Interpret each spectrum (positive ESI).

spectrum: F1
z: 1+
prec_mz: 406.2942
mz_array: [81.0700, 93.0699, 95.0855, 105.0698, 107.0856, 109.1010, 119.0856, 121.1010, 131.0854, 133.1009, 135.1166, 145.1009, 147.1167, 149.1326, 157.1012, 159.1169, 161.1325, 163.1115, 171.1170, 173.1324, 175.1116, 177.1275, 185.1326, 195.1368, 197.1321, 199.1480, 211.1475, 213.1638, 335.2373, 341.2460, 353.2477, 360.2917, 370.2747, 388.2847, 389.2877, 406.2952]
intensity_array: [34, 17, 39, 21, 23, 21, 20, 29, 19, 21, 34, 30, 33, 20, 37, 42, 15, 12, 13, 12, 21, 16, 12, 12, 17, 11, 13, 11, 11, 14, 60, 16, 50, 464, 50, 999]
label: ["C6H9+", "C7H9+", "C7H11+", "C8H9+", "C8H11+", "C8H13+", "C9H11+", "C9H13+", "C10H11+", "C10H13+", "C10H15+", "C11H13+", "C11H15+", "C11H17+", "C12H13+", "C12H15+", "C12H17+", "C11H15O+", "C13H15+", "C13H17+", "C12H15O+", "C12H17O+", "C14H17+", null, null, "C15H19+", null, "C16H21+", null, null, null, null, "C24H36NO2+ (2 H2O lost)", "C24H38NO3+ (H2O lost)", null, "precursor"]
Assignment: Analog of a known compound (COC(=O)CCC(C)C1CCC2C3CC(=O)C4CC(O)CCC4(C)C3CCC12C); mass difference +0.9952, +N -CH. (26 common, 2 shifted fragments) That gives C24H39NO4 ([M+H]+). Treat the relationship as a lead only. Observed at 230 s.

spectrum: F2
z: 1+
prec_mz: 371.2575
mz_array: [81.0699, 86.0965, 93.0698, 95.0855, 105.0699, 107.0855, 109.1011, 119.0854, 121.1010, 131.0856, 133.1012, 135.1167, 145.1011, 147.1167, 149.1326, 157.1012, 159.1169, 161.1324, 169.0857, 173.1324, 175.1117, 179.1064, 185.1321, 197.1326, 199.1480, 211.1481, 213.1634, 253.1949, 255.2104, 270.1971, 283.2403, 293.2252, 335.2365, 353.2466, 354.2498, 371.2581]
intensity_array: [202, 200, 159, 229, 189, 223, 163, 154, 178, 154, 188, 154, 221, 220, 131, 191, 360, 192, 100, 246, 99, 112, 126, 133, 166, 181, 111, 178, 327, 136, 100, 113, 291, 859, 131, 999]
label: ["C6H9+", null, "C7H9+", "C7H11+", "C8H9+", "C8H11+", "C8H13+", "C9H11+", "C9H13+", "C10H11+", "C10H13+", "C10H15+", "C11H13+", "C11H15+", "C11H17+", "C12H13+", "C12H15+", "C12H17+", "C9H13O3+", "C13H17+", "C12H15O+", "C11H15O2+", "C14H17+", "C15H17+", "C15H19+", "C16H19+", "C16H21+", "C19H25+", "C19H27+", "C19H26O+•", null, "C22H29+ (C2H6O3 lost)", "C24H31O+ (2 H2O lost)", "C24H33O2+ (H2O lost)", null, "precursor"]
Assignment: Precursor ion composition C24H35O3+; no structure assigned. Observed at 232 s.

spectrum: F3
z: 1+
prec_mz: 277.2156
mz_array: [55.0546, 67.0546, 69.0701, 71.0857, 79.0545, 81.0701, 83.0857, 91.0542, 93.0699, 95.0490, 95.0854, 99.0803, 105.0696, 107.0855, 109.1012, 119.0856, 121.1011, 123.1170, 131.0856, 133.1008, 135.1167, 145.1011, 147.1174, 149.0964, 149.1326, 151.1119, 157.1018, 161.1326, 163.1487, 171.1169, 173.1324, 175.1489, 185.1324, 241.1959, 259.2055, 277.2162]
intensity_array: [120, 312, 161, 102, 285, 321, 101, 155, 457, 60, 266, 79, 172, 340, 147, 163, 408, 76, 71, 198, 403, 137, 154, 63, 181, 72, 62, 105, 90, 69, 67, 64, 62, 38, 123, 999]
label: ["C4H7+", "C5H7+", "C5H9+", "C5H11+", "C6H7+", "C6H9+", "C6H11+", "C7H7+", "C7H9+", "C6H7O+", "C7H11+", "C6H11O+", "C8H9+", "C8H11+", "C8H13+", "C9H11+", "C9H13+", "C9H15+", "C10H11+", "C10H13+", "C10H15+", "C11H13+", "C11H15+", "C10H13O+", "C11H17+", "C10H15O+", null, "C12H17+", "C12H19+", null, "C13H17+", "C13H19+", null, "C18H25+ (2 H2O lost)", "C18H27O+ (H2O lost)", "precursor"]
Assignment: Composition C18H29O2+; not identified further. Observed at 233 s.

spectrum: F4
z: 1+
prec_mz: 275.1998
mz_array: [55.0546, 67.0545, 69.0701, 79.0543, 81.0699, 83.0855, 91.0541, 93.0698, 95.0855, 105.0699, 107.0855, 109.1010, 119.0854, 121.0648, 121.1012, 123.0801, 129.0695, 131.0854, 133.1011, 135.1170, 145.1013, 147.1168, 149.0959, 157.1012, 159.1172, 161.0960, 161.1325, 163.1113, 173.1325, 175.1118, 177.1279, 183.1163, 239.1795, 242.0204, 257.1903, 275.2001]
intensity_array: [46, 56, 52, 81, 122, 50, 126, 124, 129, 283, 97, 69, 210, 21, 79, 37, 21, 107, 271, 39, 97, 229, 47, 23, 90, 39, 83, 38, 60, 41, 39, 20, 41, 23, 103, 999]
label: ["C4H7+", "C5H7+", "C5H9+", "C6H7+", "C6H9+", "C6H11+", "C7H7+", "C7H9+", "C7H11+", "C8H9+", "C8H11+", "C8H13+", "C9H11+", "C8H9O+", "C9H13+", "C8H11O+", "C10H9+", "C10H11+", "C10H13+", "C10H15+", "C11H13+", "C11H15+", "C10H13O+", "C12H13+", "C12H15+", "C11H13O+", "C12H17+", "C11H15O+", "C13H17+", "C12H15O+", "C12H17O+ (C6H10O lost)", null, "C18H23+ (2 H2O lost)", null, "C18H25O+ (H2O lost)", "precursor"]
Assignment: Composition C18H27O2+; not identified further. Likely class: Fatty Acyls. Observed at 234 s.

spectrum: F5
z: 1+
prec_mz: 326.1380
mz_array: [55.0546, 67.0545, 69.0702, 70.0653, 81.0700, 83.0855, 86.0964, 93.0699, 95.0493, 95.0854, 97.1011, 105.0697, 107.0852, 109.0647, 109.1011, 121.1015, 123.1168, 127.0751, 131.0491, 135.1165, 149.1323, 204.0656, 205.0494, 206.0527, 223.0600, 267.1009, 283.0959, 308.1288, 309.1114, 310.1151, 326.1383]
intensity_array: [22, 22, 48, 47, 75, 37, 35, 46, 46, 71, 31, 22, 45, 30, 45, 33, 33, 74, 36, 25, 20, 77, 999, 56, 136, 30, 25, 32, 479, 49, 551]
label: [null, null, "C5H9+", "C4H8N+", "C6H9+", null, null, "C7H9+", "C6H7O+", "C7H11+", null, null, "C8H11+", null, "C8H13+", null, null, "C7H11O2+", null, null, null, "C11H10NO3+", "C11H9O4+", null, null, null, null, null, "C19H17O4+ (NH3 lost)", null, "precursor"]
Assignment: Composition C19H20NO4+; not identified further. Observed at 234 s.

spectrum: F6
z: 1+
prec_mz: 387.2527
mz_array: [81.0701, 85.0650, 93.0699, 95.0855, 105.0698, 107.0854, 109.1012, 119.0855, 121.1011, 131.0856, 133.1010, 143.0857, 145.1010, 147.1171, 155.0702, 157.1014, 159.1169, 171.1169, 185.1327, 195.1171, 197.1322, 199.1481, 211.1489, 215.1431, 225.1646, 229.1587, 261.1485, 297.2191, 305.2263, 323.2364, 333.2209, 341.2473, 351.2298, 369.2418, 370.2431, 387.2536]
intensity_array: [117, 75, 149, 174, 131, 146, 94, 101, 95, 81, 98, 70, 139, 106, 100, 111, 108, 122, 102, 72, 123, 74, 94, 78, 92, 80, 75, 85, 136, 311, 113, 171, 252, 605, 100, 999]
label: ["C6H9+", "C5H9O+", "C7H9+", "C7H11+", "C8H9+", "C8H11+", "C8H13+", "C9H11+", "C9H13+", "C10H11+", "C10H13+", "C11H11+", "C11H13+", "C11H15+", "C8H11O3+", "C12H13+", "C12H15+", "C13H15+", "C14H17+", "C15H15+", "C15H17+", "C15H19+", "C16H19+", "C15H19O+", "C17H21+", "C16H21O+", "C16H21O3+", null, "C23H29+ (CH6O4 lost)", "C23H31O+ (CH2O2 + H2O lost)", "C24H29O+ (3 H2O lost)", "C23H33O2+ (CH2O2 lost)", null, "C24H33O3+ (H2O lost)", null, "precursor"]
Assignment: Composition C24H35O4+; not identified further. Likely class: Steroids and steroid derivatives. Observed at 236 s.
Ranked candidates for C24H34O4 [M+H]+: 0.19 3,12-Dioxo-5beta-chol-14-en-24-oic Acid, CC(CCC(=O)O)C1CC=C2C3CCC4CC(=O)CCC4(C)C3CC(=O)C21C; 0.04 CC(CC(O)C(=O)O)C1CCC2C3=CCC4CC(=O)CCC4(C)C3C=CC21C (in silico); 0.77 something else

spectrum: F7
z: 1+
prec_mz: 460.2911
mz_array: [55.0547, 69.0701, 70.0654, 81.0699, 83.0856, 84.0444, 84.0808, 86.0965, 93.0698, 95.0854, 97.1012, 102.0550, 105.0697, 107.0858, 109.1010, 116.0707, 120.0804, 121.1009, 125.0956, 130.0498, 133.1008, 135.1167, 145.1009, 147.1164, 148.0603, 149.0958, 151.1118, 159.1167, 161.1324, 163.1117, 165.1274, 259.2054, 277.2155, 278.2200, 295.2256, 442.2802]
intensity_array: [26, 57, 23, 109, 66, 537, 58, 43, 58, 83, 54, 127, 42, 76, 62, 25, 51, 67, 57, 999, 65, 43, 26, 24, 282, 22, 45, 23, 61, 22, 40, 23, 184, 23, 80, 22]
label: [null, "C5H9+", null, "C6H9+", "C6H11+", "C4H6NO+", "C5H10N+", "C5H12N+", "C7H9+", "C7H11+", "C7H13+", "C4H8NO2+", "C8H9+", "C8H11+", "C8H13+", null, "C8H10N+", "C9H13+", "C8H13O+", "C5H8NO3+", "C10H13+", "C10H15+", null, null, "C5H10NO4+", null, "C10H15O+", null, "C12H17+", null, null, null, "C18H29O2+", null, "C18H31O3+", null]
Assignment: Ion C23H42NO8+, likely [M+H]+ of C23H41NO8; structure open. Likely class: Carboxylic acids and derivatives. Observed at 238 s.

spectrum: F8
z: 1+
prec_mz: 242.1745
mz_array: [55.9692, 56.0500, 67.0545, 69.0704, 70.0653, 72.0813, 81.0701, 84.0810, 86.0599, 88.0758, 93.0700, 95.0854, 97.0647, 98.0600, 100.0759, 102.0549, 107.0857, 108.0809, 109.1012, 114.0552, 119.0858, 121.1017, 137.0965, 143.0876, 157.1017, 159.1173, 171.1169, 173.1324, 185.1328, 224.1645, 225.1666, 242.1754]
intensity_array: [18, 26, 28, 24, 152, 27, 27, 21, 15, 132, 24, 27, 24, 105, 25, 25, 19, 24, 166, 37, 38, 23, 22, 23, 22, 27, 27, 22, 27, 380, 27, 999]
label: [null, "C3H6N+", "C5H7+", "C5H9+", "C4H8N+", "C4H10N+", "C6H9+", "C5H10N+", null, "C4H10NO+", "C7H9+", "C7H11+", "C6H9O+", "C5H8NO+", "C5H10NO+", "C4H8NO2+", "C8H11+", "C7H10N+", "C8H13+", "C5H8NO2+", "C9H11+", "C9H13+", "C9H13O+", null, "C12H13+ (CH11NO3 lost)", "C12H15+ (CH9NO3 lost)", "C13H15+ (H9NO3 lost)", null, null, "C13H22NO2+ (H2O lost)", null, "precursor"]
Assignment: Composition C13H24NO3+; not identified further. Observed at 238 s.

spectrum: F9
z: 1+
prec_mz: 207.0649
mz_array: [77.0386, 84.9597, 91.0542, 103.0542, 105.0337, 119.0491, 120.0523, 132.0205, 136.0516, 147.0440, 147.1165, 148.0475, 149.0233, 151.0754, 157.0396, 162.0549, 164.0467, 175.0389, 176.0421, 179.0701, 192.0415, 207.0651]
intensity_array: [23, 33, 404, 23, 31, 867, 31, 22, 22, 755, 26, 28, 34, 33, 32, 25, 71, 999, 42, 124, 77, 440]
label: ["C6H5+ phenyl", null, "C7H7+ benzyl/tropylium", "C8H7+", "C7H5O+", "C8H7O+ (C3H4O3 lost)", null, null, null, "C9H7O2+ coumaroyl acylium", null, null, "C8H5O3+ (C3H6O lost)", null, null, null, null, "C10H7O3+ (CH4O lost)", null, "C10H11O3+ (CO lost)", null, "precursor"]
Assignment: [M+H-H2O]+, C11H12O5, O(C)c1cc(C=CC(=O)O)cc(OC)c1O, Sinapic acid [level 2]. Belongs to Phenylpropanoids and polyketides > Cinnamic acids and derivatives. Observed at 239 s.

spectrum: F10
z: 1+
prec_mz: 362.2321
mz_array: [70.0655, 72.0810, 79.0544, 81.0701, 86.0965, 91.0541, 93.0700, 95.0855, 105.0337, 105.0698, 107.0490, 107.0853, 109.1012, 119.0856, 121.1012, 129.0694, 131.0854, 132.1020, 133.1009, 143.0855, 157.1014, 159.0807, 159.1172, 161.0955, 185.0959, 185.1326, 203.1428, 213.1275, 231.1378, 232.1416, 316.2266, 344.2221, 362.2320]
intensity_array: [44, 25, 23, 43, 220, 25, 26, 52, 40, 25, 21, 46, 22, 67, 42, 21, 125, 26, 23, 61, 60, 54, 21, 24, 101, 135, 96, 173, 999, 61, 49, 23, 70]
label: ["C4H8N+", null, null, "C6H9+", "C5H12N+", null, null, "C7H11+", "C7H5O+", null, null, "C8H11+", null, "C9H11+", "C9H13+", null, "C10H11+", null, null, "C11H11+", "C12H13+", "C11H11O+", null, null, "C13H13O+", "C14H17+", "C14H19O+", "C15H17O+", "C15H19O2+", null, "C20H30NO2+ (CH2O2 lost)", null, "precursor"]
Assignment: Ion C21H32NO4+, likely [M+H]+ of C21H31NO4; structure open. Observed at 239 s.

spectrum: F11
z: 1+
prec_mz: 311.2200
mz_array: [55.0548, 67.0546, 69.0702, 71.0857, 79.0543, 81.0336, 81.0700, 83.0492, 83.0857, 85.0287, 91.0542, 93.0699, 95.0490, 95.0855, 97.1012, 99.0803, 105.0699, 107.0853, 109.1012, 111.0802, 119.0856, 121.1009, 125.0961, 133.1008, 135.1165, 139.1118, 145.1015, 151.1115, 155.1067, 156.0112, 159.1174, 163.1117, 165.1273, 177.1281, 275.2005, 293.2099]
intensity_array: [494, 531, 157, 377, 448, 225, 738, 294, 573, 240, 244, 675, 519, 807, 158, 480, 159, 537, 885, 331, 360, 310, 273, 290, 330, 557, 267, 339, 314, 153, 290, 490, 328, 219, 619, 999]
label: ["C4H7+", "C5H7+", "C5H9+", "C5H11+", "C6H7+", "C5H5O+", "C6H9+", "C5H7O+", "C6H11+", "C4H5O2+", "C7H7+", "C7H9+", "C6H7O+", "C7H11+", "C7H13+", "C6H11O+", "C8H9+", "C8H11+", "C8H13+", "C7H11O+", "C9H11+", "C9H13+", "C8H13O+", "C10H13+", "C10H15+", "C9H15O+", "C11H13+", "C10H15O+", "C9H15O2+", null, "C12H15+", "C11H15O+", "C11H17O+", "C12H17O+", "C18H27O2+ (2 H2O lost)", "C18H29O3+ (H2O lost)"]
Assignment: Composition C18H31O4+; not identified further. Observed at 245 s.

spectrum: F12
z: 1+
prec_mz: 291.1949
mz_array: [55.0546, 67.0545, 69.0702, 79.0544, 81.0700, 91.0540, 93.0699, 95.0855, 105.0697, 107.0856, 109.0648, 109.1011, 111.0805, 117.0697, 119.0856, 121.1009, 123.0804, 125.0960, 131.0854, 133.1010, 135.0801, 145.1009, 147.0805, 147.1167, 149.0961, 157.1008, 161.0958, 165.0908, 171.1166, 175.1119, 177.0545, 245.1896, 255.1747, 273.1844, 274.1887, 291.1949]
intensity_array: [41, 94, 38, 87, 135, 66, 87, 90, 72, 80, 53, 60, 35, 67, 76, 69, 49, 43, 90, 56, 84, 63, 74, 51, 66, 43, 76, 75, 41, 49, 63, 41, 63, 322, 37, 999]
label: ["C4H7+", "C5H7+", "C5H9+", "C6H7+", "C6H9+", "C7H7+", "C7H9+", "C7H11+", "C8H9+", "C8H11+", "C7H9O+", "C8H13+", null, "C9H9+", "C9H11+", "C9H13+", "C8H11O+", "C8H13O+", "C10H11+", "C10H13+", "C9H11O+", "C11H13+", "C10H11O+", "C11H15+", "C10H13O+", "C12H13+", "C11H13O+", null, "C13H15+", null, null, "C17H25O+ (CH2O2 lost)", "C18H23O+ (2 H2O lost)", "C18H25O2+ (H2O lost)", null, "precursor"]
Assignment: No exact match. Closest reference: FA 18:2;O3 ([M+H-2H2O]+ 293.2111), shifted by -2.0157 (-H2). (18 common, 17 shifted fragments) Ion formula C18H27O3+. Treat the relationship as a lead only. Observed at 247 s.

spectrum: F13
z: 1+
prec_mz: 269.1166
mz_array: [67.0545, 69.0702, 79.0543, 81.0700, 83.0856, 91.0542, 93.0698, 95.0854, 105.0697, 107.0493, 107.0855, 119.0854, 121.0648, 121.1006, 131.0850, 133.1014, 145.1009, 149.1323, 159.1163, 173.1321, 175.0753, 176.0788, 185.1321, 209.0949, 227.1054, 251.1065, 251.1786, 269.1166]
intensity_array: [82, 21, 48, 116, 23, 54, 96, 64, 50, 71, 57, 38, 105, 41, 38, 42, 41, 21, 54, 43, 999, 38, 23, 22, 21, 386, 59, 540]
label: ["C5H7+", null, "C6H7+", "C6H9+", null, "C7H7+", "C7H9+", "C7H11+", "C8H9+", "C7H7O+", "C8H11+", null, "C8H9O+", "C9H13+", null, "C10H13+", "C11H13+", null, null, null, "C11H11O2+ (C6H6O lost)", null, null, null, null, "C17H15O2+ (H2O lost)", null, "precursor"]
Assignment: Composition C17H17O3+; not identified further. Observed at 248 s.

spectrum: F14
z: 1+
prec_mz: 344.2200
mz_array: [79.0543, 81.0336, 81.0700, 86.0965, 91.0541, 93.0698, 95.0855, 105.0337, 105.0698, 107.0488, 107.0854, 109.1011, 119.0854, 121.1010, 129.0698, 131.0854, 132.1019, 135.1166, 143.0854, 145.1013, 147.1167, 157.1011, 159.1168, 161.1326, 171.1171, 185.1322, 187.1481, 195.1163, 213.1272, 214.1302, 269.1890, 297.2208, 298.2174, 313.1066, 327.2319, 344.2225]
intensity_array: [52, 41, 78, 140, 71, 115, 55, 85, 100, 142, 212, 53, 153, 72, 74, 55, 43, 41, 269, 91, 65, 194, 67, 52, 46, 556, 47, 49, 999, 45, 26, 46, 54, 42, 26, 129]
label: ["C6H7+", "C5H5O+", "C6H9+", "C5H12N+", "C7H7+", "C7H9+", "C7H11+", "C7H5O+", "C8H9+", "C7H7O+", "C8H11+", "C8H13+", "C9H11+", "C9H13+", "C10H9+", "C10H11+", "C6H14NO2+", "C10H15+", "C11H11+", "C11H13+", "C11H15+", "C12H13+", "C12H15+", "C12H17+", "C13H15+", "C14H17+", "C14H19+", "C15H15+", "C15H17O+", null, null, null, "C20H28NO+ (CH2O2 lost)", null, null, "precursor"]
Assignment: Composition C21H30NO3+; not identified further. Observed at 248 s.

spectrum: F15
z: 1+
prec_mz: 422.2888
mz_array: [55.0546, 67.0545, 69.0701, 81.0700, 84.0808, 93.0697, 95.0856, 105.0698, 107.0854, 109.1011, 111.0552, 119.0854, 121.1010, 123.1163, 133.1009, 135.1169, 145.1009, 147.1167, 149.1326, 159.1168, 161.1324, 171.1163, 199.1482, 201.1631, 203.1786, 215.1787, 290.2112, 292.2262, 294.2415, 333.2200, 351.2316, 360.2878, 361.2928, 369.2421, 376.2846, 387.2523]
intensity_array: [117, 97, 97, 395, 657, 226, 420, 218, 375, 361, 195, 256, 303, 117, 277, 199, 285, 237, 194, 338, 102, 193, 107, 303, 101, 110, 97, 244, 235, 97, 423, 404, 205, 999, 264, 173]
label: ["C4H7+", "C5H7+", "C5H9+", "C6H9+", null, "C7H9+", "C7H11+", "C8H9+", "C8H11+", "C8H13+", null, "C9H11+", "C9H13+", "C9H15+", "C10H13+", "C10H15+", "C11H13+", "C11H15+", "C11H17+", "C12H15+", "C12H17+", "C13H15+", "C15H19+", "C15H21+", "C15H23+", "C16H23+", "C18H28NO2+", "C18H30NO2+", "C18H32NO2+", "C24H29O+ (H11NO4 lost)", "C24H31O2+ (H9NO3 lost)", null, null, "C24H33O3+ (2 H2O + NH3 lost)", "C23H38NO3+ (CH2O2 lost)", "C24H35O4+ (H2O + NH3 lost)"]
Assignment: Composition C24H40NO5+; not identified further. Observed at 250 s.

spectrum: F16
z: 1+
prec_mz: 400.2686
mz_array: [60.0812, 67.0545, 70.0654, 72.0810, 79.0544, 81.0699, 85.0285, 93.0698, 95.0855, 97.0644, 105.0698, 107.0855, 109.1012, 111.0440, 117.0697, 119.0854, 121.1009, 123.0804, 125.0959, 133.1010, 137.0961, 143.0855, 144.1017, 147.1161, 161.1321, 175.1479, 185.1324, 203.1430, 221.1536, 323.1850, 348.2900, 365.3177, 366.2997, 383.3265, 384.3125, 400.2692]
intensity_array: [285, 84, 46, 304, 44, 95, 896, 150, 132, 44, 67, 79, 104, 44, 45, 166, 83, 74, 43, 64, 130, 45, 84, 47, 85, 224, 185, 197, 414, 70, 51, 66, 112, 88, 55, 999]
label: ["C3H10N+", "C5H7+", "C4H8N+", "C4H10N+", "C6H7+", "C6H9+", "C4H5O2+", "C7H9+", "C7H11+", "C6H9O+", "C8H9+", "C8H11+", "C8H13+", "C6H7O2+", "C9H9+", "C9H11+", "C9H13+", "C8H11O+", "C8H13O+", "C10H13+", "C9H13O+", "C11H11+", "C7H14NO2+", "C11H15+", "C12H17+", "C13H19+", "C14H17+", "C14H19O+", "C14H21O2+", "C18H27O5+ (C3H11NO lost)", null, null, null, null, null, "precursor"]
Assignment: acylcarnitine; CAR 14:2;O2; C21H37NO6; [M+H]+. Observed at 252 s.

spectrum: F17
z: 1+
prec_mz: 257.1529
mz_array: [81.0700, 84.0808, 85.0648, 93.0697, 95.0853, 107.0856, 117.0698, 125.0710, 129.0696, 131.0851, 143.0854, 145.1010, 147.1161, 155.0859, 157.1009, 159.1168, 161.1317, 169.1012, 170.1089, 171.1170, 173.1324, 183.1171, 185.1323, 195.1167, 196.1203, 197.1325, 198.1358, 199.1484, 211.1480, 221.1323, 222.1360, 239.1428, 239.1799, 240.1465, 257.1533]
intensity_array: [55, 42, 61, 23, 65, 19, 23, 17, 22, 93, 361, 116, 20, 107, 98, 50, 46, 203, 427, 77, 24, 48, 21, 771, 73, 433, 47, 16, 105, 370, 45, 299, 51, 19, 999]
label: ["C6H9+", null, "C5H9O+", null, "C7H11+", null, null, null, null, "C10H11+", "C11H11+", "C11H13+", null, "C12H11+", "C12H13+", "C12H15+ (C5H6O2 lost)", "C12H17+ (C5H4O2 lost)", "C13H13+ (C4H8O2 lost)", "C13H14+•", "C13H15+ (C4H6O2 lost)", null, "C14H15+ (C3H6O2 lost)", null, "C15H15+ (C2H6O2 lost)", null, "C15H17+ (C2H4O2 lost)", null, null, "C16H19+ (CH2O2 lost)", "C17H17+ (2 H2O lost)", null, "C17H19O+ (H2O lost)", null, null, "precursor"]
Assignment: Composition C17H21O2+; not identified further. Observed at 255 s.

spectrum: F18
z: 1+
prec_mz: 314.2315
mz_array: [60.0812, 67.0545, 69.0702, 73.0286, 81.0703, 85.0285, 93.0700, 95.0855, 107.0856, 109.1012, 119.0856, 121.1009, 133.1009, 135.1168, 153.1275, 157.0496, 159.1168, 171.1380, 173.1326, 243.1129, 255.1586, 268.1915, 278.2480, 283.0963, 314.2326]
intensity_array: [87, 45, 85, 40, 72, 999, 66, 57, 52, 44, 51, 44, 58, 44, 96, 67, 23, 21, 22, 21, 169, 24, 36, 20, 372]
label: ["C3H10N+", "C5H7+", "C5H9+", "C3H5O2+", "C6H9+", "C4H5O2+", "C7H9+", "C7H11+", "C8H11+", "C8H13+", "C9H11+", "C9H13+", "C10H13+", "C10H15+", "C10H17O+", "C7H9O4+", null, null, null, null, "C14H23O4+ (C3H9N lost)", null, null, null, "precursor"]
Assignment: Level 3: CAR 10:1 | C17H31NO4 | [M+H]+. Observed at 256 s.

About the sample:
Species: Homo sapiens
Mass spectrometer: Q Exactive
Preparation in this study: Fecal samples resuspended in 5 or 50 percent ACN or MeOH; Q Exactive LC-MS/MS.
Sample metadata: material: feces; extract: 50% methanol
Project: Fecal characterization test dataset
Keywords: feces
Repository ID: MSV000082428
